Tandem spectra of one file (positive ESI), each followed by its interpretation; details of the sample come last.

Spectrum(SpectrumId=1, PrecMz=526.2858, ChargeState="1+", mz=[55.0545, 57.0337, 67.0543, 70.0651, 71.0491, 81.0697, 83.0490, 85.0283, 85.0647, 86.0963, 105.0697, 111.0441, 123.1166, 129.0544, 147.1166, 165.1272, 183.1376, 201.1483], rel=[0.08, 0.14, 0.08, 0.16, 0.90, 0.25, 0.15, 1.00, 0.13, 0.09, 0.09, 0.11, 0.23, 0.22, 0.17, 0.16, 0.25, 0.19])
Likely formula C23H40O12 ([M+NH4]+, ion C23H44NO12+). Energy setting: 27.5.
Peak assignments: 55.0545: C4H7+; 57.0337: C3H5O+; 67.0543: C5H7+; 71.0491: C4H7O+; 81.0697: C6H9+; 83.0490: C5H7O+; 85.0283: C4H5O2+; 85.0647: C5H9O+; 105.0697: C8H9+; 111.0441: C6H7O2+; 123.1166: C9H15+; 129.0544: C6H9O3+; 147.1166: C11H15+; 165.1272: C11H17O+; 183.1376: C11H19O2+; 201.1483: C11H21O3+

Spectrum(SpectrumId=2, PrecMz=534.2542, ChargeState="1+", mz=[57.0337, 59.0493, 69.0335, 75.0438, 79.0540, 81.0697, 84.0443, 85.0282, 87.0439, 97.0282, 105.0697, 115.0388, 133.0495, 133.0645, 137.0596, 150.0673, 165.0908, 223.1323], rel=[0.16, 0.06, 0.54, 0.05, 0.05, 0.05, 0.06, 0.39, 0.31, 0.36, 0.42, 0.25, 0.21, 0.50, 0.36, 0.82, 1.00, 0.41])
Likely formula C24H36O12 ([M+NH4]+, ion C24H40NO12+). Energy setting: 27.5.
Peak assignments: 57.0337: C3H5O+; 59.0493: C3H7O+; 69.0335: C4H5O+; 75.0438: C3H7O2+; 79.0540: C6H7+; 81.0697: C6H9+; 85.0282: C4H5O2+; 87.0439: C4H7O2+; 97.0282: C5H5O2+; 105.0697: C8H9+; 115.0388: C5H7O3+; 133.0495: C5H9O4+; 133.0645: C9H9O+; 137.0596: C8H9O2+; 150.0673: C9H10O2+•; 165.0908: C10H13O2+; 223.1323: C13H19O3+

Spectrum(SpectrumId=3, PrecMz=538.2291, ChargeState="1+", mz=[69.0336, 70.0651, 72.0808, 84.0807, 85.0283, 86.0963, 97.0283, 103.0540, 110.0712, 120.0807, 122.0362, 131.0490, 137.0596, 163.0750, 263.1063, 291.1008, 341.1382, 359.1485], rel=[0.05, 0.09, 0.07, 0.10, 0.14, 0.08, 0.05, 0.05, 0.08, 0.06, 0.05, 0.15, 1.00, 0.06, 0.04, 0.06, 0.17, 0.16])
Likely formula C26H32O11 ([M+NH4]+, ion C26H36NO11+). Class: Lignan glycosides. Energy setting: 27.5.
Possible structures for C26H32O11 [M+NH4]+ (probability): Matairesinoside, COc1cc(CC2COC(=O)C2Cc2ccc(OC3OC(CO)C(O)C(O)C3O)c(OC)c2)ccc1O, p=0.30; Styraxlignolide d, COc1cc(CC2C(=O)OCC2Cc2ccc(OC3OC(CO)C(O)C(O)C3O)c(OC)c2)ccc1O, p=0.11; Styraxlignolide c, COc1ccc(CC2C(=O)OCC2Cc2ccc(OC3OC(CO)C(O)C(O)C3O)c(OC)c2)cc1O, p=0.03; something else, p=0.56
Peak assignments: 69.0336: C4H5O+; 85.0283: C4H5O2+; 97.0283: C5H5O2+; 103.0540: C8H7+; 131.0490: C9H7O+; 137.0596: C8H9O2+; 163.0750: C10H11O2+; 263.1063: C18H15O2+; 291.1008: C19H15O3+; 341.1382: C20H21O5+; 359.1485: C20H23O6+

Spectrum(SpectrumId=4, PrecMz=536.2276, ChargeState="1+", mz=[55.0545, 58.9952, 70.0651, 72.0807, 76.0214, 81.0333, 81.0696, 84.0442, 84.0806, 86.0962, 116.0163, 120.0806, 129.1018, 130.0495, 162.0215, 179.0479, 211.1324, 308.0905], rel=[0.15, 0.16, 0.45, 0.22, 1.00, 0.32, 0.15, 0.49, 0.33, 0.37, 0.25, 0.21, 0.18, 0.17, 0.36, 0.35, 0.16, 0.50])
Likely formula C22H37N3O10S ([M+H]+, ion C22H38N3O10S+). Energy setting: 27.5.
Peak assignments: 55.0545: C4H7+; 58.9952: C2H3S+; 70.0651: C4H8N+; 72.0807: C4H10N+; 76.0214: C2H6NS+; 81.0333: C5H5O+; 81.0696: C6H9+; 84.0442: C4H6NO+; 84.0806: C5H10N+; 86.0962: C5H12N+; 116.0163: C4H6NOS+; 120.0806: C8H10N+; 129.1018: C6H13N2O+; 130.0495: C5H8NO3+; 162.0215: C5H8NO3S+; 211.1324: C12H19O3+; 308.0905: C10H18N3O6S+

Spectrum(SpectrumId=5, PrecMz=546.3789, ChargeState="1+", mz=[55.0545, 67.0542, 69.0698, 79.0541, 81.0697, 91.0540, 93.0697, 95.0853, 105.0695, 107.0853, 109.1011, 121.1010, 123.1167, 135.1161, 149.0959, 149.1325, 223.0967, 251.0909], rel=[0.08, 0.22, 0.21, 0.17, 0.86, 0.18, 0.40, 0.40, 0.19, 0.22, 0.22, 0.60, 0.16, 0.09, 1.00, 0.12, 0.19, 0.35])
Tentative composition C32H52NO6+. Energy setting: 27.5.
Peak assignments: 55.0545: C4H7+; 67.0542: C5H7+; 69.0698: C5H9+; 79.0541: C6H7+; 81.0697: C6H9+; 91.0540: C7H7+; 93.0697: C7H9+; 95.0853: C7H11+; 105.0695: C8H9+; 107.0853: C8H11+; 109.1011: C8H13+; 121.1010: C9H13+; 123.1167: C9H15+; 135.1161: C10H15+; 149.0959: C10H13O+; 149.1325: C11H17+; 223.0967: C12H15O4+; 251.0909: C13H15O5+

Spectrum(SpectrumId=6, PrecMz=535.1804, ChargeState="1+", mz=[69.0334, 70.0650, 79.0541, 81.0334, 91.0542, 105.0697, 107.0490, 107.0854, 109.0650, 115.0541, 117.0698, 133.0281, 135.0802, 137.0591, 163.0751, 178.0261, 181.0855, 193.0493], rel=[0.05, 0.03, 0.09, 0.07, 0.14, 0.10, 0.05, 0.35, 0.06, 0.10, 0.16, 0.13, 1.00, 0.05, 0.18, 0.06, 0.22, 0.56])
Composition C26H31O12+; not identified further. Energy setting: 27.5.
Peak assignments: 69.0334: C4H5O+; 79.0541: C6H7+; 81.0334: C5H5O+; 91.0542: C7H7+; 105.0697: C8H9+; 107.0490: C7H7O+; 107.0854: C8H11+; 109.0650: C7H9O+; 115.0541: C9H7+; 117.0698: C9H9+; 133.0281: C8H5O2+; 135.0802: C9H11O+; 137.0591: C8H9O2+; 163.0751: C10H11O2+; 181.0855: C10H13O3+; 193.0493: C10H9O4+

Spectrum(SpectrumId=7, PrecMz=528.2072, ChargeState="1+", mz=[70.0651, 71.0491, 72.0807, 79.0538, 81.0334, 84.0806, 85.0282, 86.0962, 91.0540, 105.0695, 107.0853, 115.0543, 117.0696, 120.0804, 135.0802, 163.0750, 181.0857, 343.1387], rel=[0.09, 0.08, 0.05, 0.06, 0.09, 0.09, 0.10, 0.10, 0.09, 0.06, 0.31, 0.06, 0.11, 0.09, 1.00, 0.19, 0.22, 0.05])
Likely formula C24H30O12 ([M+NH4]+, ion C24H34NO12+). Energy setting: 27.5.
Peak assignments: 71.0491: C4H7O+; 79.0538: C6H7+; 81.0334: C5H5O+; 85.0282: C4H5O2+; 91.0540: C7H7+; 105.0695: C8H9+; 107.0853: C8H11+; 115.0543: C9H7+; 117.0696: C9H9+; 135.0802: C9H11O+; 163.0750: C10H11O2+; 181.0857: C10H13O3+; 343.1387: C16H23O8+

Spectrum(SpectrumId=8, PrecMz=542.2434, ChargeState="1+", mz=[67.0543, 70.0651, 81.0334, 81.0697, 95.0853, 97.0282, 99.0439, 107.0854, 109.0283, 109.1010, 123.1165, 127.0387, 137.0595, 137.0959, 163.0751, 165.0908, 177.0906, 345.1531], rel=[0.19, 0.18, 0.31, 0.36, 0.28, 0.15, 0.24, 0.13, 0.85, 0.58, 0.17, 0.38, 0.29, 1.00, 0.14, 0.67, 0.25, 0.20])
Likely formula C22H36O14 ([M+NH4]+, ion C22H40NO14+). Energy setting: 27.5.
Peak assignments: 67.0543: C5H7+; 81.0334: C5H5O+; 81.0697: C6H9+; 95.0853: C7H11+; 97.0282: C5H5O2+; 99.0439: C5H7O2+; 107.0854: C8H11+; 109.0283: C6H5O2+; 109.1010: C8H13+; 123.1165: C9H15+; 127.0387: C6H7O3+; 137.0595: C8H9O2+; 137.0959: C9H13O+; 163.0751: C10H11O2+; 165.0908: C10H13O2+; 177.0906: C11H13O2+; 345.1531: C16H25O8+

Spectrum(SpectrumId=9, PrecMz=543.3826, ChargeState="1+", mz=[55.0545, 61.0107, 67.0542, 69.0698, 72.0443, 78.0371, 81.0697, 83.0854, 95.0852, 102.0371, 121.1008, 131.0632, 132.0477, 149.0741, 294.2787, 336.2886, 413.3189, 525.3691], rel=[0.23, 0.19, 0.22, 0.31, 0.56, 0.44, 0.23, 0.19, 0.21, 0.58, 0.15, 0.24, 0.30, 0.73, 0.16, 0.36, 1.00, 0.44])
Likely formula C29H54N2O5S ([M+H]+, ion C29H55N2O5S+). Energy setting: 27.5.
Possible structures for C29H54N2O5S [M+H]+ (probability): CCCCCCCCC=CCCCCCCCC(=O)SCCNC(=O)CCNC(=O)C(O)C(C)(C)CO (in silico), p=0.11; something else, p=0.89
Peak assignments: 55.0545: C4H7+; 61.0107: C2H5S+; 67.0542: C5H7+; 69.0698: C5H9+; 72.0443: C3H6NO+; 78.0371: C2H8NS+; 81.0697: C6H9+; 83.0854: C6H11+; 95.0852: C7H11+; 102.0371: C4H8NS+; 121.1008: C9H13+; 131.0632: C5H11N2S+; 132.0477: C5H10NOS+; 149.0741: C5H13N2OS+; 294.2787: C19H36NO+; 336.2886: C21H38NO2+; 413.3189: C23H45N2O2S+; 525.3691: C29H53N2O4S+ (loss of H2O)

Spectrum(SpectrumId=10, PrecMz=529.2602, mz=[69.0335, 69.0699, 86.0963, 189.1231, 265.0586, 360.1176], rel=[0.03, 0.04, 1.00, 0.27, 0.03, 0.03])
Unknown. Energy setting: 27.5.

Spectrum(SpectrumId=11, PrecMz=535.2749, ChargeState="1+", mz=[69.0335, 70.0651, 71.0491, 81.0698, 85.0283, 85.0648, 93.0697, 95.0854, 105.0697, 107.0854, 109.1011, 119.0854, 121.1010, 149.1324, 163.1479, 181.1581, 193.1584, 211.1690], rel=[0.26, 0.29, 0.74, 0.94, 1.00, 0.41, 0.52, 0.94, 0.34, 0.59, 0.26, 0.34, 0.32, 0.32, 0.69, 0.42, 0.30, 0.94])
Precursor ion composition C25H43O12+; no structure assigned. Energy setting: 27.5.
Peak assignments: 69.0335: C4H5O+; 71.0491: C4H7O+; 81.0698: C6H9+; 85.0283: C4H5O2+; 85.0648: C5H9O+; 93.0697: C7H9+; 95.0854: C7H11+; 105.0697: C8H9+; 107.0854: C8H11+; 109.1011: C8H13+; 119.0854: C9H11+; 121.1010: C9H13+; 149.1324: C11H17+; 163.1479: C12H19+; 181.1581: C12H21O+; 193.1584: C13H21O+; 211.1690: C13H23O2+

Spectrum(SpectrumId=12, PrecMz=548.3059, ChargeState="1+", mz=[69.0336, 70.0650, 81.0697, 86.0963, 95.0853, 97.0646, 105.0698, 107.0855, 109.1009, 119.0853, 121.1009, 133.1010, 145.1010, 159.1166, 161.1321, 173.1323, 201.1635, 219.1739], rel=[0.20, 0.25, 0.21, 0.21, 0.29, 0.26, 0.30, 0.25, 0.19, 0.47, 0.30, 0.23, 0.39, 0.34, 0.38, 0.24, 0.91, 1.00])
Composition C26H46NO11+; not identified further. Energy setting: 27.5.
Peak assignments: 69.0336: C4H5O+; 81.0697: C6H9+; 95.0853: C7H11+; 97.0646: C6H9O+; 105.0698: C8H9+; 107.0855: C8H11+; 109.1009: C8H13+; 119.0853: C9H11+; 121.1009: C9H13+; 133.1010: C10H13+; 145.1010: C11H13+; 159.1166: C12H15+; 161.1321: C12H17+; 173.1323: C13H17+; 201.1635: C15H21+; 219.1739: C15H23O+

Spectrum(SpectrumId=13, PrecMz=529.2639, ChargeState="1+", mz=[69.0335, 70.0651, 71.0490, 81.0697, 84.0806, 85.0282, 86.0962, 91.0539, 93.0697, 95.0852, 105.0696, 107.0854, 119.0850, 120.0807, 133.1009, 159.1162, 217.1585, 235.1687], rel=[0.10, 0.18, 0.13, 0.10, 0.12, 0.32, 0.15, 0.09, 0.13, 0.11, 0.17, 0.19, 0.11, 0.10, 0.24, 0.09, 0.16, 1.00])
C33H35F2N2O2+ fits the precursor and fragments; [M+H]+ of C33H34F2N2O2. Structure not assigned. Energy setting: 27.5.
Peak assignments: 69.0335: C4H5O+; 70.0651: C4H8N+; 71.0490: C4H7O+; 81.0697: C6H9+; 84.0806: C5H10N+; 85.0282: C4H5O2+; 86.0962: C5H12N+; 91.0539: C7H7+; 93.0697: C7H9+; 95.0852: C7H11+; 105.0696: C8H9+; 107.0854: C8H11+; 119.0850: C9H11+; 120.0807: C8H10N+; 133.1009: C10H13+; 159.1162: C12H15+; 235.1687: C15H23O2+

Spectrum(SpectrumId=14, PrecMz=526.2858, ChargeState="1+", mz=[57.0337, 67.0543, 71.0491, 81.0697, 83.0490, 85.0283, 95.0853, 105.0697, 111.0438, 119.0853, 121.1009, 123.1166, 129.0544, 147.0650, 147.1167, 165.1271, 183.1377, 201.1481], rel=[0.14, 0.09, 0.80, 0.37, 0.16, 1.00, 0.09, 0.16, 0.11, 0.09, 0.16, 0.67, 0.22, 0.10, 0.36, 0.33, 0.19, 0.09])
Likely formula C23H40O12 ([M+NH4]+, ion C23H44NO12+). Energy setting: 27.5.
Peak assignments: 57.0337: C3H5O+; 67.0543: C5H7+; 71.0491: C4H7O+; 81.0697: C6H9+; 83.0490: C5H7O+; 85.0283: C4H5O2+; 95.0853: C7H11+; 105.0697: C8H9+; 111.0438: C6H7O2+; 119.0853: C9H11+; 121.1009: C9H13+; 123.1166: C9H15+; 129.0544: C6H9O3+; 147.0650: C6H11O4+; 147.1167: C11H15+; 165.1271: C11H17O+; 183.1377: C11H19O2+; 201.1481: C11H21O3+

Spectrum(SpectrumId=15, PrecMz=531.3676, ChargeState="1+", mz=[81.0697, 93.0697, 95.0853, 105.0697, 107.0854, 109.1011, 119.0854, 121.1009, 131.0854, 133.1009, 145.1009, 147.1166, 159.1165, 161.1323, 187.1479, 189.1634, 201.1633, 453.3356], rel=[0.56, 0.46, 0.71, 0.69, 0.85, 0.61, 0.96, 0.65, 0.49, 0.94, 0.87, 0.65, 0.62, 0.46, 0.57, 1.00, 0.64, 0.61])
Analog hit: Alisol B 23-acetate | CC(=O)OC(CC(C)C1=C2CC(O)C3C4(C)CCC(=O)C(C)(C)C4CCC3(C)C2(C)CC1)C1OC1(C)C | [M+H-H2O]+ | delta +34.0055 | +H2O2. That gives C32H51O6+. Reads as two hydroxyls across a double bond. Treat the relationship as a lead only. Energy setting: 27.5.
Peak assignments: 81.0697: C6H9+; 93.0697: C7H9+; 95.0853: C7H11+; 105.0697: C8H9+; 107.0854: C8H11+; 109.1011: C8H13+; 119.0854: C9H11+; 121.1009: C9H13+; 131.0854: C10H11+; 133.1009: C10H13+; 145.1009: C11H13+; 147.1166: C11H15+; 159.1165: C12H15+; 161.1323: C12H17+; 187.1479: C14H19+; 189.1634: C14H21+; 201.1633: C15H21+; 453.3356: C30H45O3+ (loss of C2H6O3)

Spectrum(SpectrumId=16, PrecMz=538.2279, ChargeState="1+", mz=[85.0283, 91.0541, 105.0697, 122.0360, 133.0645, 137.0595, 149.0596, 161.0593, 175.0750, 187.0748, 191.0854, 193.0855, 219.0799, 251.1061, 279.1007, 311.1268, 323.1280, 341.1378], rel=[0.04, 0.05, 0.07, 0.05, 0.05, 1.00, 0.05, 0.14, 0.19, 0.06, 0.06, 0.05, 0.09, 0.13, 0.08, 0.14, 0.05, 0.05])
Formula C26H32O11, ion [M+NH4]+. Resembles Dehydrodiconiferyl alcohol 4-O-beta-D-glucopyranoside (COc1cc(C2Oc3c(OC)cc(C=CCO)cc3C2CO)ccc1OC1OC(CO)C(O)C(O)C1O) but not peak for peak; possibly an isomer. Energy setting: 27.5.
Peak assignments: 85.0283: C4H5O2+; 133.0645: C9H9O+; 137.0595: C8H9O2+; 149.0596: C9H9O2+; 161.0593: C10H9O2+; 175.0750: C11H11O2+; 187.0748: C12H11O2+; 191.0854: C15H11+; 193.0855: C11H13O3+; 219.0799: C16H11O+; 251.1061: C17H15O2+; 279.1007: C18H15O3+; 311.1268: C19H19O4+; 341.1378: C20H21O5+

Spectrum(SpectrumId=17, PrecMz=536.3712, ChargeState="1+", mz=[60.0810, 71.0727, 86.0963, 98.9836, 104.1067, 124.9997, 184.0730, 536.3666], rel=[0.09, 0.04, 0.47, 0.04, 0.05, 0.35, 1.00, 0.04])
Lipid: LPC 19:1 (C27H54NO7P, [M+H]+). Energy setting: 27.5.
Peak assignments: 60.0810: C3H10N+; 86.0963: C5H12N+; 104.1067: C5H14NO+; 124.9997: C2H6O4P+; 184.0730: C5H15NO4P+; 536.3666: precursor

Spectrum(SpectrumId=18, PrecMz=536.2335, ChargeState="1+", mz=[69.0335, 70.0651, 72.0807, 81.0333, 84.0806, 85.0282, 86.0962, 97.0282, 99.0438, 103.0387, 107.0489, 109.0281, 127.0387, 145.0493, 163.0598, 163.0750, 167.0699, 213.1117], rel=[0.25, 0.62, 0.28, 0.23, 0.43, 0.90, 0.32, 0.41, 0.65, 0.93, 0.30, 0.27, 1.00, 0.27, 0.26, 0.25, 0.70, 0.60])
Composition C23H38NO13+; not identified further. Energy setting: 27.5.
Peak assignments: 69.0335: C4H5O+; 81.0333: C5H5O+; 85.0282: C4H5O2+; 97.0282: C5H5O2+; 99.0438: C5H7O2+; 103.0387: C4H7O3+; 107.0489: C7H7O+; 109.0281: C6H5O2+; 127.0387: C6H7O3+; 145.0493: C6H9O4+; 163.0598: C6H11O5+; 163.0750: C10H11O2+; 167.0699: C9H11O3+; 213.1117: C11H17O4+

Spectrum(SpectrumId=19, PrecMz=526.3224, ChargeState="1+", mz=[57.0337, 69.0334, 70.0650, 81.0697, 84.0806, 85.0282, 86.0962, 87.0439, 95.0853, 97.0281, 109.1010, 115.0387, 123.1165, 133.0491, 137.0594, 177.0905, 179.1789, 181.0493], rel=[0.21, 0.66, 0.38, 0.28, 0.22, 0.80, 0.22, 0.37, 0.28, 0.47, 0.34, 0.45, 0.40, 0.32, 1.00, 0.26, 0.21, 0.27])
Composition C24H48NO11+; not identified further. Energy setting: 27.5.
Peak assignments: 57.0337: C3H5O+; 69.0334: C4H5O+; 81.0697: C6H9+; 85.0282: C4H5O2+; 87.0439: C4H7O2+; 95.0853: C7H11+; 97.0281: C5H5O2+; 109.1010: C8H13+; 115.0387: C5H7O3+; 123.1165: C9H15+; 133.0491: C5H9O4+; 137.0594: C8H9O2+; 177.0905: C11H13O2+; 179.1789: C13H23+; 181.0493: C9H9O4+

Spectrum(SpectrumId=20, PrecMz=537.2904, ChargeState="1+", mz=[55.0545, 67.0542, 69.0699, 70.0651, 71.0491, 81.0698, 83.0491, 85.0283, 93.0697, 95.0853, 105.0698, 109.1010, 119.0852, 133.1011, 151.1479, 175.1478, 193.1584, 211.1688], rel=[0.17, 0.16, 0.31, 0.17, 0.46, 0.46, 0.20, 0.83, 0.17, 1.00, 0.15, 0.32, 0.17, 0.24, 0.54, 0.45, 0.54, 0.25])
Formula only (level 4): C25H44O12, [M+H]+. Energy setting: 27.5.
Peak assignments: 55.0545: C4H7+; 67.0542: C5H7+; 69.0699: C5H9+; 71.0491: C4H7O+; 81.0698: C6H9+; 83.0491: C5H7O+; 85.0283: C4H5O2+; 93.0697: C7H9+; 95.0853: C7H11+; 105.0698: C8H9+; 109.1010: C8H13+; 119.0852: C9H11+; 133.1011: C10H13+; 151.1479: C11H19+; 175.1478: C13H19+; 193.1584: C13H21O+; 211.1688: C13H23O2+

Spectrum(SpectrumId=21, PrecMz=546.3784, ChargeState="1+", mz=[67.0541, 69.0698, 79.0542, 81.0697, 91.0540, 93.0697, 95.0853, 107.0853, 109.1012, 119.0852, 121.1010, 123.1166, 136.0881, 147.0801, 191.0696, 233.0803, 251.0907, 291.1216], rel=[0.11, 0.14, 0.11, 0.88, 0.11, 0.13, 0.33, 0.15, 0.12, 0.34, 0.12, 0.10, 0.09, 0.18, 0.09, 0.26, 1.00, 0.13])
Tentative composition C32H52NO6+. Energy setting: 27.5.
Peak assignments: 67.0541: C5H7+; 69.0698: C5H9+; 79.0542: C6H7+; 81.0697: C6H9+; 91.0540: C7H7+; 93.0697: C7H9+; 95.0853: C7H11+; 107.0853: C8H11+; 109.1012: C8H13+; 119.0852: C9H11+; 121.1010: C9H13+; 123.1166: C9H15+; 147.0801: C10H11O+; 191.0696: C11H11O3+; 233.0803: C13H13O4+; 251.0907: C13H15O5+; 291.1216: C16H19O5+

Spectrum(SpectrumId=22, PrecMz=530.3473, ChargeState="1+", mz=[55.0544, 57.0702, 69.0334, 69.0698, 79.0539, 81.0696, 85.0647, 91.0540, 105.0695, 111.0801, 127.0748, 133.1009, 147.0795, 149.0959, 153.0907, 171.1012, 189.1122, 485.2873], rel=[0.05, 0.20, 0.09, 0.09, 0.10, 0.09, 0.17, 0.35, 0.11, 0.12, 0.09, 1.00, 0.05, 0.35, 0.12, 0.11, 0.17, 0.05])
Composition C31H48NO6+; not identified further. Energy setting: 27.5.
Peak assignments: 55.0544: C4H7+; 57.0702: C4H9+; 69.0334: C4H5O+; 69.0698: C5H9+; 79.0539: C6H7+; 81.0696: C6H9+; 85.0647: C5H9O+; 91.0540: C7H7+; 105.0695: C8H9+; 111.0801: C7H11O+; 127.0748: C7H11O2+; 133.1009: C10H13+; 147.0795: C10H11O+; 149.0959: C10H13O+; 153.0907: C9H13O2+; 171.1012: C9H15O3+; 189.1122: C9H17O4+; 485.2873: C29H41O6+ (loss of C2H7N)

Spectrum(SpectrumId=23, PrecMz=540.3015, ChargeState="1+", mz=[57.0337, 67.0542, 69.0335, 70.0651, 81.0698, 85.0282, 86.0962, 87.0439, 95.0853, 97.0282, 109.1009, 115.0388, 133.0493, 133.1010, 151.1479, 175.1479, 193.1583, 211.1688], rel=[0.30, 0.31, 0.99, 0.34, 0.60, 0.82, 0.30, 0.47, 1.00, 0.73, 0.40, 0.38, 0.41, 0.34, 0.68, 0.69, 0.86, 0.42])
Composition C24H46NO12+; not identified further. Energy setting: 27.5.
Peak assignments: 57.0337: C3H5O+; 67.0542: C5H7+; 69.0335: C4H5O+; 81.0698: C6H9+; 85.0282: C4H5O2+; 87.0439: C4H7O2+; 95.0853: C7H11+; 97.0282: C5H5O2+; 109.1009: C8H13+; 115.0388: C5H7O3+; 133.0493: C5H9O4+; 133.1010: C10H13+; 151.1479: C11H19+; 175.1479: C13H19+; 193.1583: C13H21O+; 211.1688: C13H23O2+

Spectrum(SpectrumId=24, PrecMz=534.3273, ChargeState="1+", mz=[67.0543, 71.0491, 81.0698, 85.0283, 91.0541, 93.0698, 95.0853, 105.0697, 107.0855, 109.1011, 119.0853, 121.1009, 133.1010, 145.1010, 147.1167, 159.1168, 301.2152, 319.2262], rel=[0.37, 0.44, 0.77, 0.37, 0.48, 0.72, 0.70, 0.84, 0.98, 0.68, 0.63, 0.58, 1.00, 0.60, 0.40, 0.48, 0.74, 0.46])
Composition C26H48NO10+; not identified further. Energy setting: 27.5.
Peak assignments: 67.0543: C5H7+; 71.0491: C4H7O+; 81.0698: C6H9+; 85.0283: C4H5O2+; 91.0541: C7H7+; 93.0698: C7H9+; 95.0853: C7H11+; 105.0697: C8H9+; 107.0855: C8H11+; 109.1011: C8H13+; 119.0853: C9H11+; 121.1009: C9H13+; 133.1010: C10H13+; 145.1010: C11H13+; 147.1167: C11H15+; 159.1168: C12H15+

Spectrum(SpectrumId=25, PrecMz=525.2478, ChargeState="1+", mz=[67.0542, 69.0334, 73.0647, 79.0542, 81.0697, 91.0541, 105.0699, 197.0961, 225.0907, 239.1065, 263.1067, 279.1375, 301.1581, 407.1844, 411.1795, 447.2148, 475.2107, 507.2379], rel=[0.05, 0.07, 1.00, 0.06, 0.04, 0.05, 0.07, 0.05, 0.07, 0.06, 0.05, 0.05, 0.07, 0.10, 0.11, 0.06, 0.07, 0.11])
Composition C30H37O8+; not identified further. Energy setting: 27.5.
Peak assignments: 67.0542: C5H7+; 69.0334: C4H5O+; 73.0647: C4H9O+; 79.0542: C6H7+; 81.0697: C6H9+; 91.0541: C7H7+; 105.0699: C8H9+; 197.0961: C14H13O+; 225.0907: C15H13O2+; 239.1065: C16H15O2+; 263.1067: C18H15O2+; 279.1375: C19H19O2+; 301.1581: C22H21O+; 407.1844: C25H27O5+; 411.1795: C24H27O6+; 447.2148: C28H31O5+ (loss of C2H6O3); 475.2107: C29H31O6+ (loss of CH6O2); 507.2379: C30H35O7+ (loss of H2O)

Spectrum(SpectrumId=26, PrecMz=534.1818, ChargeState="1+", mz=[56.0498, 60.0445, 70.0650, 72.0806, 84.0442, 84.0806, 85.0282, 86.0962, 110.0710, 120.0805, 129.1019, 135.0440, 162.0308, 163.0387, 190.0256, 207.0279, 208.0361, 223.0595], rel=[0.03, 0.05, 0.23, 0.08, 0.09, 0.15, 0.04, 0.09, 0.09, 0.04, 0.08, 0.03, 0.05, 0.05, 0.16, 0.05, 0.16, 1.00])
Composition C22H32NO14+; not identified further. Energy setting: 27.5.
Peak assignments: 163.0387: C9H7O3+; 190.0256: C10H6O4+•; 207.0279: C10H7O5+; 208.0361: C10H8O5+•; 223.0595: C11H11O5+

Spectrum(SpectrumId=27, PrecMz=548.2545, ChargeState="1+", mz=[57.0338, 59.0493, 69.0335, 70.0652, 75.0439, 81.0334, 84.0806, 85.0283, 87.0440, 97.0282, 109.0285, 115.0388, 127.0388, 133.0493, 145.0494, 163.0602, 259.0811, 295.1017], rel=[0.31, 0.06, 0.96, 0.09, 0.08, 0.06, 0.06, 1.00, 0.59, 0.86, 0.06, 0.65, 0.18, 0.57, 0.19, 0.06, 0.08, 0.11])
Likely formula C21H38O15 ([M+NH4]+, ion C21H42NO15+). Energy setting: 27.5.
Peak assignments: 57.0338: C3H5O+; 59.0493: C3H7O+; 69.0335: C4H5O+; 75.0439: C3H7O2+; 81.0334: C5H5O+; 85.0283: C4H5O2+; 87.0440: C4H7O2+; 97.0282: C5H5O2+; 109.0285: C6H5O2+; 115.0388: C5H7O3+; 127.0388: C6H7O3+; 133.0493: C5H9O4+; 145.0494: C6H9O4+; 163.0602: C6H11O5+; 259.0811: C11H15O7+; 295.1017: C11H19O9+

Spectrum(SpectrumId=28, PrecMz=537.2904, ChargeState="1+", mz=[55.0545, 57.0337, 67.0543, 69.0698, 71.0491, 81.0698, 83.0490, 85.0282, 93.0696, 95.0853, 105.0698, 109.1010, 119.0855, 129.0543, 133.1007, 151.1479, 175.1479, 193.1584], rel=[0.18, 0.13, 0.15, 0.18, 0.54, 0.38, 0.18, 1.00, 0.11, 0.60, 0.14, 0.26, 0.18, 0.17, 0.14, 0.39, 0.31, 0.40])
Composition C25H45O12+; not identified further. Energy setting: 27.5.
Peak assignments: 55.0545: C4H7+; 57.0337: C3H5O+; 67.0543: C5H7+; 69.0698: C5H9+; 71.0491: C4H7O+; 81.0698: C6H9+; 83.0490: C5H7O+; 85.0282: C4H5O2+; 93.0696: C7H9+; 95.0853: C7H11+; 105.0698: C8H9+; 109.1010: C8H13+; 119.0855: C9H11+; 129.0543: C6H9O3+; 133.1007: C10H13+; 151.1479: C11H19+; 175.1479: C13H19+; 193.1584: C13H21O+

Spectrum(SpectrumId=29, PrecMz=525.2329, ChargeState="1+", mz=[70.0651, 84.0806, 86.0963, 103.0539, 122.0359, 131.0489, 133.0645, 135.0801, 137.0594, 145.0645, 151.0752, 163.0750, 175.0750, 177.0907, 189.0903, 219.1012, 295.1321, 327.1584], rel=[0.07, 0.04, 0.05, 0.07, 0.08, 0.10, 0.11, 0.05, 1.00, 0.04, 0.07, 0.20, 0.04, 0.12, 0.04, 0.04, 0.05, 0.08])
Likely formula C26H36O11 ([M+H]+, ion C26H37O11+). Energy setting: 27.5.
Possible structures for C26H36O11 [M+H]+ (probability): Secoisolariciresinol monoglucoside, COc1cc(CC(CO)C(COC2OC(CO)C(O)C(O)C2O)Cc2ccc(O)c(OC)c2)ccc1O, p=0.27; something else, p=0.73
Peak assignments: 103.0539: C8H7+; 131.0489: C9H7O+; 133.0645: C9H9O+; 135.0801: C9H11O+; 137.0594: C8H9O2+; 145.0645: C10H9O+; 151.0752: C9H11O2+; 163.0750: C10H11O2+; 177.0907: C11H13O2+; 189.0903: C12H13O2+; 219.1012: C13H15O3+; 327.1584: C20H23O4+

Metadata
Study organism: Manihot esculenta
Mass spectrometer: Q Exactive
Dataset: Reference metabolome of Manihot esculenta, several tissues, redundant spectra removed
